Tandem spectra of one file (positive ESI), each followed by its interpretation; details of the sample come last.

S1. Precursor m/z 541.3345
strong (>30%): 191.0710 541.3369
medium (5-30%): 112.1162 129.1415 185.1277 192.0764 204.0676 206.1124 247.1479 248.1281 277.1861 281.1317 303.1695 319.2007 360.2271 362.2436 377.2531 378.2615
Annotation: Ion C30H45N4O5+, likely [M+H]+ of C30H44N4O5; structure open. RT = 3.4 min

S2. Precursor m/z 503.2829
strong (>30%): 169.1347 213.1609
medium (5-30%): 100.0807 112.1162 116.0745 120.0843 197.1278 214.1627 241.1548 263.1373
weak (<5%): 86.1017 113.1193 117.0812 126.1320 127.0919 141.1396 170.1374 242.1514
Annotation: The ion is C26H39N4O6+. RT = 4.2 min

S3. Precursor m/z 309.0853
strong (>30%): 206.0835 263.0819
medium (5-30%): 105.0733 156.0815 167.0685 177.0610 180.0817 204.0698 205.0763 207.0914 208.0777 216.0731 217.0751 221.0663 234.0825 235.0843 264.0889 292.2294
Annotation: Ion C17H13N2O4+, likely [M+H]+ of C17H12N2O4; structure open. RT = 4.4 min.
Candidates for C17H12N2O4 [M+H]+, with the chance of each: Flazin, O=C(O)c1cc2c([nH]c3ccccc32)c(-c2ccc(CO)o2)n1 (52%); O=C1c2ncccc2-c2[nH]c(=O)c3cc(CO)c(CO)cc3c21 (3%); something else (45%)

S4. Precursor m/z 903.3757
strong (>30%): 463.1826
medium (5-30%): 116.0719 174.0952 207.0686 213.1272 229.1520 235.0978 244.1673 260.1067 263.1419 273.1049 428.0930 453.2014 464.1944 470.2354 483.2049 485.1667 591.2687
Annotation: The ion is C48H56N4NaO12+. This ion alone may not settle the call. RT = 4.4 min

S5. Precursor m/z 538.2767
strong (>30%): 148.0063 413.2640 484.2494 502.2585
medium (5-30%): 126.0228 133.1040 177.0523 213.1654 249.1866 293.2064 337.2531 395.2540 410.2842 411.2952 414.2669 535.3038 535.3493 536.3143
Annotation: Taurocholic acid, CC(CCC(=O)NCCS(=O)(=O)O)C1CCC2C3C(O)CC4CC(O)CCC4(C)C3CC(O)C12C or a close isomer (C26H45NO7S, [M+Na]+). Class: Steroids and steroid derivatives. RT = 4.7 min.
Candidates for C26H45NO7S [M+Na]+, with the chance of each: Taurocholic acid, CC(CCC(=O)NCCS(=O)(=O)O)C1CCC2C3C(O)CC4CC(O)CCC4(C)C3CC(O)C12C (46%); CC(CCC(=O)NCCS(=O)(=O)O)C1CCC2C3CC(O)C4CC(O)CCC4(C)C3CC(O)C12C (5%); taurohyocholic acid, CC(CCC(=O)NCCS(=O)(=O)O)C1CCC2C3C(O)C(O)C4CC(O)CCC4(C)C3CCC12C (4%); CC(CCC(=O)NCCS(=O)(=O)O)C1CCC2C3C(O)CC4CC(O)CCC4(C)C3C(O)CC12C (4%); something else (41%)

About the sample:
Source: Mus musculus
MS platform: maXis 4G
Material: feces
Extract: methanol-water (7:3)
Time: time point 3
Treatment: vehicle
Dataset: Bile acids gavage experiment
Repository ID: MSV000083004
